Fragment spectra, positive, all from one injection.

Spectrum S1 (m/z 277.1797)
s (over 20%) at m/z 221.1166 [C13H17O3+ loss of C4H8], 235.1684 [C15H23O2+ loss of C2H2O], 277.1784 [C17H25O3+ precursor].
m (5 to 20%) at m/z 231.1372 [C15H19O2+ loss of C2H6O].
w (up to 5%) at m/z 147.1156 [C11H15+ loss of C6H10O3], 159.1169 [C12H15+ loss of C5H10O3], 161.0580, 161.0957 [C11H13O+ loss of C6H12O2], 165.0540 [C9H9O3+ loss of C8H16], 175.1130, 179.1060 [C11H15O2+ loss of C6H10O], 203.1063 [C13H15O2+ loss of C4H10O], 217.1210 [C14H17O2+ loss of C3H8O], 217.1575 [C15H21O+ loss of C2H4O2], 219.1363 [C14H19O2+ loss of C3H6O], 245.1178, 259.1318, 259.1697.
Assignment: Ion formula C17H25O3+; adduct and structure open. (p = 0.99). RT 14.9 min.
Structure candidates for C17H24O3 [M+H]+, most likely first: (2,6-ditert-butyl-4-formylphenyl) acetate, CC(=O)Oc1c(C(C)(C)C)cc(C=O)cc1C(C)(C)C 0.09 | 1-(3,5-ditert-butyl-4-hydroxyphenyl)propane-1,2-dione, CC(=O)C(=O)c1cc(C(C)(C)C)c(O)c(C(C)(C)C)c1 0.06 | (2,4-ditert-butyl-6-formylphenyl) acetate, CC(=O)Oc1c(C=O)cc(C(C)(C)C)cc1C(C)(C)C 0.04 | 3,5-Di-tert-butyl-4-hydroxycinnamic acid, (E)-, CC(C)(C)c1cc(C=CC(=O)O)cc(C(C)(C)C)c1O 0.04 | not listed 0.77

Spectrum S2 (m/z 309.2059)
s (over 20%) at m/z 115.0384 [C5H7O3+ loss of C13H22O], 221.1165 [C13H17O3+ loss of C5H12O], 253.1427 [C14H21O4+ loss of C4H8], 309.2049 [C18H29O4+ precursor].
m (5 to 20%) at m/z 85.0279 [C4H5O2+], 161.0955 [C11H13O+ loss of C7H16O3], 165.0540 [C9H9O3+ loss of C9H20O], 175.1111 [C12H15O+ loss of C6H14O3], 179.1062 [C11H15O2+ loss of C7H14O2], 193.1219 [C12H17O2+ loss of C6H12O2], 203.1058, 235.1318 [C14H19O3+ loss of C4H10O], 277.1784 [C17H25O3+ loss of CH4O], 291.1944 [C18H27O3+ loss of H2O].
w (up to 5%) at m/z 57.0702 [C4H9+], 133.1002 [C10H13+ loss of C8H16O4], 197.0799 [C10H13O4+ loss of C8H16], 235.1678.
Assignment: Ion formula C18H29O4+; adduct and structure open. (p = 0.99). RT 14.5 min.

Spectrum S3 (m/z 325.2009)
s (over 20%) at m/z 209.1167 [C12H17O3+ loss of C6H12O2], 237.1115 [C13H17O4+ loss of C5H12O].
m (5 to 20%) at m/z 269.1375 [C14H21O5+ loss of C4H8], 293.1736 [C17H25O4+ loss of CH4O].
w (up to 5%) at m/z 265.1779.
Assignment: Tentative composition C18H29O5+. (p = 0.84). RT 14.7 min.

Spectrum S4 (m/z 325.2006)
s (over 20%) at m/z 209.1165 [C12H17O3+ loss of C6H12O2], 237.1114 [C13H17O4+ loss of C5H12O].
m (5 to 20%) at m/z 269.1375 [C14H21O5+ loss of C4H8], 293.1735 [C17H25O4+ loss of CH4O].
w (up to 5%) at m/z 251.1270.
Assignment: Tentative composition C18H29O5+. (p = 0.84). RT 14.5 min.

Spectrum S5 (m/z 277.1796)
s (over 20%) at m/z 235.1684 [C15H23O2+ loss of C2H2O], 277.1788 [C17H25O3+ precursor].
m (5 to 20%) at m/z 221.1164 [C13H17O3+ loss of C4H8].
w (up to 5%) at m/z 159.0805 [C11H11O+ loss of C6H14O2], 159.1161 [C12H15+ loss of C5H10O3], 163.0750 [C10H11O2+ loss of C7H14O], 165.0539 [C9H9O3+ loss of C8H16], 175.1116 [C12H15O+ loss of C5H10O2], 179.1059 [C11H15O2+ loss of C6H10O], 193.1218 [C12H17O2+ loss of C5H8O], 203.1066 [C13H15O2+ loss of C4H10O], 217.0853, 217.1221 [C14H17O2+ loss of C3H8O], 219.1376 [C14H19O2+ loss of C3H6O], 231.1000, 231.1370 [C15H19O2+ loss of C2H6O], 259.1315, 259.1686 [C17H23O2+ loss of H2O].
Assignment: Ion formula C17H25O3+; adduct and structure open. (p = 0.99). RT 14.5 min.

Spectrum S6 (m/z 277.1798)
s (over 20%) at m/z 221.1163 [C13H17O3+ loss of C4H8], 235.1686 [C15H23O2+ loss of C2H2O], 277.1788 [C17H25O3+ precursor].
m (5 to 20%) at m/z 259.1317.
w (up to 5%) at m/z 161.0954 [C11H13O+ loss of C6H12O2], 163.0753 [C10H11O2+ loss of C7H14O], 165.0544 [C9H9O3+ loss of C8H16], 175.1105 [C12H15O+ loss of C5H10O2], 189.0906 [C12H13O2+ loss of C5H12O], 189.1273 [C13H17O+ loss of C4H8O2], 193.1227, 203.1063 [C13H15O2+ loss of C4H10O], 217.0853, 217.1217 [C14H17O2+ loss of C3H8O], 219.1372 [C14H19O2+ loss of C3H6O], 231.1372 [C15H19O2+ loss of C2H6O], 245.1180, 259.1689 [C17H23O2+ loss of H2O].
Assignment: Ion formula C17H25O3+; adduct and structure open. (p = 0.99). RT 14.7 min.

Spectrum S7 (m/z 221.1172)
s (over 20%) at m/z 165.0540 [C9H9O3+ loss of C4H8], 179.1060 [C11H15O2+ loss of C2H2O], 221.1161 [C13H17O3+ precursor].
m (5 to 20%) at m/z 203.1058 [C13H15O2+ loss of H2O].
w (up to 5%) at m/z 137.0590 [C8H9O2+ loss of C5H8O], 161.0956 [C11H13O+ loss of C2H4O2], 175.1112 [C12H15O+ loss of CH2O2], 193.0853, 193.1215 [C12H17O2+ loss of CO], 203.0700.
Assignment: Ion formula C13H17O3+; adduct and structure open. (p = 1.00). RT 14.3 min.

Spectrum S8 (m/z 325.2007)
s (over 20%) at m/z 209.1165 [C12H17O3+ loss of C6H12O2], 237.1114 [C13H17O4+ loss of C5H12O].
m (5 to 20%) at m/z 269.1374 [C14H21O5+ loss of C4H8], 293.1736 [C17H25O4+ loss of CH4O].
Assignment: Tentative composition C18H29O5+. (p = 0.84). RT 14.9 min.

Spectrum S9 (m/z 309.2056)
s (over 20%) at m/z 115.0386 [C5H7O3+ loss of C13H22O], 221.1167 [C13H17O3+ loss of C5H12O], 253.1429 [C14H21O4+ loss of C4H8], 309.2049 [C18H29O4+ precursor].
m (5 to 20%) at m/z 85.0280 [C4H5O2+], 161.0957 [C11H13O+ loss of C7H16O3], 165.0538 [C9H9O3+ loss of C9H20O], 175.1112 [C12H15O+ loss of C6H14O3], 179.1059 [C11H15O2+ loss of C7H14O2], 193.1217 [C12H17O2+ loss of C6H12O2], 203.1065, 235.1325 [C14H19O3+ loss of C4H10O], 277.1782 [C17H25O3+ loss of CH4O], 291.1949 [C18H27O3+ loss of H2O].
w (up to 5%) at m/z 133.1010, 207.1372, 235.1677 [C15H23O2+ loss of C3H6O2], 249.1839 [C16H25O2+ loss of C2H4O2].
Assignment: Ion formula C18H29O4+; adduct and structure open. (p = 0.99). RT 14.3 min.

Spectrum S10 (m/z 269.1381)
s (over 20%) at m/z 191.1068 [C12H15O2+ loss of C2H6O3], 195.1011 [C11H15O3+ loss of C3H6O2], 209.1161 [C12H17O3+ loss of C2H4O2], 237.1107 [C13H17O4+ loss of CH4O].
m (5 to 20%) at m/z 93.9025, 98.0751, 115.0396, 135.0806 [C9H11O+ loss of C5H10O4], 149.0954 [C10H13O+ loss of C4H8O4], 149.9861, 163.0757 [C10H11O2+ loss of C4H10O3], 177.0907 [C11H13O2+ loss of C3H8O3], 181.0504, 209.0807 [C11H13O4+ loss of C3H8O], 223.1125, 223.1305, 227.1074, 233.1167 [C14H17O3+ loss of 2 H2O].
Assignment: Ion C14H21O5+, likely [M+H]+ of C14H20O5; structure open. (p = 0.92). RT 14.9 min.
Structure candidates for C14H20O5 [M+H]+, most likely first: COC(=O)CC=CCC1C(=O)CCC1CC(=O)OC 0.12 | COC(=O)CCC1CC(C)(C)C=C(C(=O)OC)C1=O 0.05 | not listed 0.83

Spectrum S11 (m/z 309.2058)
s (over 20%) at m/z 115.0384 [C5H7O3+ loss of C13H22O], 221.1163 [C13H17O3+ loss of C5H12O], 253.1424 [C14H21O4+ loss of C4H8], 309.2045 [C18H29O4+ precursor].
m (5 to 20%) at m/z 85.0278 [C4H5O2+], 161.0952 [C11H13O+ loss of C7H16O3], 165.0538 [C9H9O3+ loss of C9H20O], 175.1112 [C12H15O+ loss of C6H14O3], 179.1062 [C11H15O2+ loss of C7H14O2], 193.1218 [C12H17O2+ loss of C6H12O2], 203.1057, 235.1320 [C14H19O3+ loss of C4H10O], 277.1791 [C17H25O3+ loss of CH4O], 291.1947 [C18H27O3+ loss of H2O].
w (up to 5%) at m/z 57.0694, 133.1001 [C10H13+ loss of C8H16O4], 197.0803 [C10H13O4+ loss of C8H16], 249.1830.
Assignment: Ion formula C18H29O4+; adduct and structure open. (p = 0.99). RT 14.5 min.

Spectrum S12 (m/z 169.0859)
s (over 20%) at m/z 109.0641 [C7H9O+ loss of C2H4O2], 141.0903 [C8H13O2+ loss of CO], 169.0856 [C9H13O3+ precursor].
m (5 to 20%) at m/z 81.0694 [C6H9+ loss of C3H4O3], 111.0434 [C6H7O2+ loss of C3H6O], 123.0799 [C8H11O+ loss of CH2O2], 127.0744 [C7H11O2+ loss of C2H2O], 137.0590 [C8H9O2+ loss of CH4O], 141.0540 [C7H9O3+ loss of C2H4], 151.0747 [C9H11O2+ loss of H2O].
w (up to 5%) at m/z 95.0851 [C7H11+ loss of C2H2O3], 99.0799 [C6H11O+ loss of C3H2O2], 125.0596 [C7H9O2+ loss of C2H4O], 135.0948, 154.0768, 155.0699 [C8H11O3+ loss of CH2], 157.0672, 158.8723.
Assignment: Ion C9H13O3+, likely [M+H]+ of C9H12O3; structure open. (p = 0.84). RT 14.9 min.
Structure candidates for C9H12O3 [M+H]+, most likely first: 3-methyl-2-(3-oxobutyl)-2H-furan-5-one, CC(=O)CCC1OC(=O)C=C1C 0.11 | 3,5-dimethyl-5-(2-oxopropyl)furan-2-one, CC(=O)CC1(C)C=C(C)C(=O)O1 0.04 | 8-oxaspiro[4.5]decane-7,9-dione, O=C1CC2(CCCC2)CC(=O)O1 0.03 | not listed 0.82

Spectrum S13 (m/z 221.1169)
s (over 20%) at m/z 165.0540 [C9H9O3+ loss of C4H8], 179.1059 [C11H15O2+ loss of C2H2O], 221.1158 [C13H17O3+ precursor].
m (5 to 20%) at m/z 193.1212 [C12H17O2+ loss of CO], 203.1056 [C13H15O2+ loss of H2O].
w (up to 5%) at m/z 57.0702, 102.9700, 120.9805, 133.1009, 137.0596 [C8H9O2+ loss of C5H8O], 147.0798, 161.0589, 161.0955 [C11H13O+ loss of C2H4O2], 175.0742, 175.1108 [C12H15O+ loss of CH2O2], 193.0843, 203.0698.
Assignment: Ion formula C13H17O3+; adduct and structure open. (p = 1.00). RT 14.1 min.

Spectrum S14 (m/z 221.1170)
s (over 20%) at m/z 165.0539 [C9H9O3+ loss of C4H8], 179.1059 [C11H15O2+ loss of C2H2O], 221.1161 [C13H17O3+ precursor].
m (5 to 20%) at m/z 203.1055 [C13H15O2+ loss of H2O].
w (up to 5%) at m/z 57.0696, 137.0591 [C8H9O2+ loss of C5H8O], 161.0954 [C11H13O+ loss of C2H4O2], 175.1108 [C12H15O+ loss of CH2O2], 193.1213 [C12H17O2+ loss of CO], 203.0695.
Assignment: Ion formula C13H17O3+; adduct and structure open. (p = 1.00). RT 14.3 min.

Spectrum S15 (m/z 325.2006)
s (over 20%) at m/z 209.1167 [C12H17O3+ loss of C6H12O2], 237.1115 [C13H17O4+ loss of C5H12O].
m (5 to 20%) at m/z 269.1377 [C14H21O5+ loss of C4H8], 293.1740 [C17H25O4+ loss of CH4O].
w (up to 5%) at m/z 251.1269.
Assignment: Ion C18H29O5+, likely [M+H]+ of C18H28O5; structure open. (p = 0.82). RT 14.3 min.

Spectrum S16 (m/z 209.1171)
s (over 20%) at m/z 209.1160 [C12H17O3+ precursor].
m (5 to 20%) at m/z 149.0957 [C10H13O+ loss of C2H4O2], 153.0539 [C8H9O3+ loss of C4H8], 163.1113 [C11H15O+ loss of CH2O2], 181.1217 [C11H17O2+ loss of CO], 191.1059 [C12H15O2+ loss of H2O].
w (up to 5%) at m/z 96.0808, 111.0439 [C6H7O2+ loss of C6H10O], 121.0646 [C8H9O+ loss of C4H8O2], 121.1010 [C9H13+ loss of C3H4O3], 125.0597 [C7H9O2+ loss of C5H8O], 135.0801 [C9H11O+ loss of C3H6O2], 149.0598 [C9H9O2+ loss of C3H8O], 163.0755 [C10H11O2+ loss of C2H6O], 167.1065 [C10H15O2+ loss of C2H2O], 181.0853 [C10H13O3+ loss of C2H4], 191.0708, 203.9378.
Assignment: Ion formula C12H17O3+; adduct and structure open. (p = 1.00). RT 14.6 min.

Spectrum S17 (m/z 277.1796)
s (over 20%) at m/z 235.1685 [C15H23O2+ loss of C2H2O], 277.1791 [C17H25O3+ precursor].
m (5 to 20%) at m/z 221.1165 [C13H17O3+ loss of C4H8].
w (up to 5%) at m/z 163.0746 [C10H11O2+ loss of C7H14O], 165.0540 [C9H9O3+ loss of C8H16], 183.1164 [C14H15+ loss of C3H10O3], 189.0903 [C12H13O2+ loss of C5H12O], 203.1059 [C13H15O2+ loss of C4H10O], 217.0851, 217.1212 [C14H17O2+ loss of C3H8O], 219.1382, 231.1014, 231.1377 [C15H19O2+ loss of C2H6O], 241.1234, 245.1176, 249.1471, 259.1315, 259.1681 [C17H23O2+ loss of H2O].
Assignment: Ion formula C17H25O3+; adduct and structure open. (p = 0.99). RT 14.7 min.
Structure candidates for C17H24O3 [M+H]+, most likely first: (2,6-ditert-butyl-4-formylphenyl) acetate, CC(=O)Oc1c(C(C)(C)C)cc(C=O)cc1C(C)(C)C 0.09 | 1-(3,5-ditert-butyl-4-hydroxyphenyl)propane-1,2-dione, CC(=O)C(=O)c1cc(C(C)(C)C)c(O)c(C(C)(C)C)c1 0.06 | (2,4-ditert-butyl-6-formylphenyl) acetate, CC(=O)Oc1c(C=O)cc(C(C)(C)C)cc1C(C)(C)C 0.04 | 3,5-Di-tert-butyl-4-hydroxycinnamic acid, (E)-, CC(C)(C)c1cc(C=CC(=O)O)cc(C(C)(C)C)c1O 0.04 | not listed 0.77

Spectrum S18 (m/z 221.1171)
s (over 20%) at m/z 165.0540 [C9H9O3+ loss of C4H8], 179.1059 [C11H15O2+ loss of C2H2O], 221.1161 [C13H17O3+ precursor].
m (5 to 20%) at m/z 203.1058 [C13H15O2+ loss of H2O].
w (up to 5%) at m/z 137.0593 [C8H9O2+ loss of C5H8O], 161.0956 [C11H13O+ loss of C2H4O2], 175.1111 [C12H15O+ loss of CH2O2], 193.1215 [C12H17O2+ loss of CO].
Assignment: Ion formula C13H17O3+; adduct and structure open. (p = 1.00). RT 14.8 min.

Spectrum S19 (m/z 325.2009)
s (over 20%) at m/z 209.1165 [C12H17O3+ loss of C6H12O2], 237.1114 [C13H17O4+ loss of C5H12O].
m (5 to 20%) at m/z 269.1375 [C14H21O5+ loss of C4H8], 293.1738 [C17H25O4+ loss of CH4O].
Assignment: Tentative composition C18H29O5+. (p = 0.84). RT 14.9 min.

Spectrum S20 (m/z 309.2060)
s (over 20%) at m/z 115.0384 [C5H7O3+ loss of C13H22O], 221.1164 [C13H17O3+ loss of C5H12O], 253.1426 [C14H21O4+ loss of C4H8], 309.2048 [C18H29O4+ precursor].
m (5 to 20%) at m/z 57.0695 [C4H9+], 85.0279 [C4H5O2+], 133.1006 [C10H13+ loss of C8H16O4], 161.0954 [C11H13O+ loss of C7H16O3], 165.0543 [C9H9O3+ loss of C9H20O], 175.1110 [C12H15O+ loss of C6H14O3], 179.1062 [C11H15O2+ loss of C7H14O2], 193.1217 [C12H17O2+ loss of C6H12O2], 203.1061, 235.1319 [C14H19O3+ loss of C4H10O], 277.1792 [C17H25O3+ loss of CH4O], 291.1945 [C18H27O3+ loss of H2O].
w (up to 5%) at m/z 197.0802, 249.1829.
Assignment: Ion formula C18H29O4+; adduct and structure open. (p = 0.99). RT 14.9 min.

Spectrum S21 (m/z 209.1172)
s (over 20%) at m/z 209.1175 [C12H17O3+ precursor].
m (5 to 20%) at m/z 149.0954 [C10H13O+ loss of C2H4O2], 153.0540 [C8H9O3+ loss of C4H8], 163.1114 [C11H15O+ loss of CH2O2], 181.1215 [C11H17O2+ loss of CO], 191.1058 [C12H15O2+ loss of H2O].
w (up to 5%) at m/z 96.0808, 111.0441 [C6H7O2+ loss of C6H10O], 125.0599 [C7H9O2+ loss of C5H8O], 135.0435 [C8H7O2+ loss of C4H10O], 135.0802 [C9H11O+ loss of C3H6O2], 149.0607, 163.0754 [C10H11O2+ loss of C2H6O], 167.0700 [C9H11O3+ loss of C3H6], 177.0547, 181.0858 [C10H13O3+ loss of C2H4], 191.0704, 203.9386.
Assignment: Ion formula C12H17O3+; adduct and structure open. (p = 1.00). RT 14.8 min.

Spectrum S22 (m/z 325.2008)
s (over 20%) at m/z 209.1167 [C12H17O3+ loss of C6H12O2], 237.1115 [C13H17O4+ loss of C5H12O].
m (5 to 20%) at m/z 269.1376 [C14H21O5+ loss of C4H8], 293.1741 [C17H25O4+ loss of CH4O].
w (up to 5%) at m/z 265.1786.
Assignment: Ion C18H29O5+, likely [M+H]+ of C18H28O5; structure open. (p = 0.83). RT 14.7 min.

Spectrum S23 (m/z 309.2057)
s (over 20%) at m/z 115.0384 [C5H7O3+ loss of C13H22O], 221.1163 [C13H17O3+ loss of C5H12O], 253.1424 [C14H21O4+ loss of C4H8], 309.2045 [C18H29O4+ precursor].
m (5 to 20%) at m/z 85.0278 [C4H5O2+], 133.1011 [C10H13+ loss of C8H16O4], 161.0950 [C11H13O+ loss of C7H16O3], 165.0542 [C9H9O3+ loss of C9H20O], 175.1113 [C12H15O+ loss of C6H14O3], 179.1063 [C11H15O2+ loss of C7H14O2], 193.1214 [C12H17O2+ loss of C6H12O2], 203.1053, 235.1321 [C14H19O3+ loss of C4H10O], 249.1843 [C16H25O2+ loss of C2H4O2], 277.1790 [C17H25O3+ loss of CH4O], 291.1944 [C18H27O3+ loss of H2O].
w (up to 5%) at m/z 57.0695 [C4H9+], 197.0793 [C10H13O4+ loss of C8H16].
Assignment: Ion formula C18H29O4+; adduct and structure open. (p = 0.99). RT 14.3 min.

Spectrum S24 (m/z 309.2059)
s (over 20%) at m/z 115.0385 [C5H7O3+ loss of C13H22O], 221.1164 [C13H17O3+ loss of C5H12O], 253.1425 [C14H21O4+ loss of C4H8], 309.2046 [C18H29O4+ precursor].
m (5 to 20%) at m/z 57.0695 [C4H9+], 85.0279 [C4H5O2+], 161.0959 [C11H13O+ loss of C7H16O3], 165.0539 [C9H9O3+ loss of C9H20O], 175.1112 [C12H15O+ loss of C6H14O3], 179.1059 [C11H15O2+ loss of C7H14O2], 193.1216 [C12H17O2+ loss of C6H12O2], 203.1059, 235.1319 [C14H19O3+ loss of C4H10O], 277.1793 [C17H25O3+ loss of CH4O], 291.1944 [C18H27O3+ loss of H2O].
w (up to 5%) at m/z 133.1008 [C10H13+ loss of C8H16O4], 197.0800 [C10H13O4+ loss of C8H16], 249.1838 [C16H25O2+ loss of C2H4O2].
Assignment: Ion formula C18H29O4+; adduct and structure open. (p = 0.99). RT 14.7 min.

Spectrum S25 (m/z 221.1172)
s (over 20%) at m/z 165.0541 [C9H9O3+ loss of C4H8], 179.1061 [C11H15O2+ loss of C2H2O], 221.1163 [C13H17O3+ precursor].
m (5 to 20%) at m/z 203.1060 [C13H15O2+ loss of H2O].
w (up to 5%) at m/z 137.0592 [C8H9O2+ loss of C5H8O], 161.0957 [C11H13O+ loss of C2H4O2], 175.1111 [C12H15O+ loss of CH2O2], 193.1216 [C12H17O2+ loss of CO].
Assignment: Ion formula C13H17O3+; adduct and structure open. (p = 1.00). RT 14.6 min.

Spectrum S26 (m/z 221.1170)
s (over 20%) at m/z 165.0540 [C9H9O3+ loss of C4H8], 179.1060 [C11H15O2+ loss of C2H2O], 221.1162 [C13H17O3+ precursor].
m (5 to 20%) at m/z 193.1215 [C12H17O2+ loss of CO], 203.1057 [C13H15O2+ loss of H2O].
w (up to 5%) at m/z 137.0590 [C8H9O2+ loss of C5H8O], 161.0955 [C11H13O+ loss of C2H4O2], 175.1111 [C12H15O+ loss of CH2O2].
Assignment: Ion formula C13H17O3+; adduct and structure open. (p = 1.00). RT 14.7 min.

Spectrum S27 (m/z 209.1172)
s (over 20%) at m/z 209.1162 [C12H17O3+ precursor].
m (5 to 20%) at m/z 149.0590 [C9H9O2+ loss of C3H8O], 149.0955 [C10H13O+ loss of C2H4O2], 153.0540 [C8H9O3+ loss of C4H8], 163.1113 [C11H15O+ loss of CH2O2], 181.1213 [C11H17O2+ loss of CO], 191.1054 [C12H15O2+ loss of H2O].
w (up to 5%) at m/z 111.0433 [C6H7O2+ loss of C6H10O], 121.1005 [C9H13+ loss of C3H4O3], 125.0592 [C7H9O2+ loss of C5H8O], 135.0793 [C9H11O+ loss of C3H6O2], 163.0742 [C10H11O2+ loss of C2H6O], 167.0695 [C9H11O3+ loss of C3H6], 167.1056 [C10H15O2+ loss of C2H2O], 177.0527, 181.0995, 191.0695, 203.9378.
Assignment: Ion formula C12H17O3+; adduct and structure open. (p = 1.00). RT 14.7 min.

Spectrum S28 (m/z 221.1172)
s (over 20%) at m/z 165.0540 [C9H9O3+ loss of C4H8], 179.1060 [C11H15O2+ loss of C2H2O], 221.1162 [C13H17O3+ precursor].
m (5 to 20%) at m/z 203.1059 [C13H15O2+ loss of H2O].
w (up to 5%) at m/z 137.0594 [C8H9O2+ loss of C5H8O], 161.0958 [C11H13O+ loss of C2H4O2], 175.1112 [C12H15O+ loss of CH2O2], 193.1214 [C12H17O2+ loss of CO].
Assignment: Ion formula C13H17O3+; adduct and structure open. (p = 1.00). RT 14.5 min.

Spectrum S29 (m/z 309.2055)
s (over 20%) at m/z 115.0383 [C5H7O3+ loss of C13H22O], 221.1163 [C13H17O3+ loss of C5H12O], 253.1423 [C14H21O4+ loss of C4H8], 309.2046 [C18H29O4+ precursor].
m (5 to 20%) at m/z 85.0279 [C4H5O2+], 133.1006 [C10H13+ loss of C8H16O4], 161.0954 [C11H13O+ loss of C7H16O3], 165.0539 [C9H9O3+ loss of C9H20O], 175.1112 [C12H15O+ loss of C6H14O3], 179.1058 [C11H15O2+ loss of C7H14O2], 193.1216 [C12H17O2+ loss of C6H12O2], 203.1054, 235.1318 [C14H19O3+ loss of C4H10O], 277.1777, 291.1938 [C18H27O3+ loss of H2O].
w (up to 5%) at m/z 57.0695, 197.0804 [C10H13O4+ loss of C8H16], 249.1830 [C16H25O2+ loss of C2H4O2].
Assignment: Ion formula C18H29O4+; adduct and structure open. (p = 0.99). RT 14.7 min.

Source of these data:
Source given for the study: environmental samples
Acquired on: LTQ Orbitrap Elite
Study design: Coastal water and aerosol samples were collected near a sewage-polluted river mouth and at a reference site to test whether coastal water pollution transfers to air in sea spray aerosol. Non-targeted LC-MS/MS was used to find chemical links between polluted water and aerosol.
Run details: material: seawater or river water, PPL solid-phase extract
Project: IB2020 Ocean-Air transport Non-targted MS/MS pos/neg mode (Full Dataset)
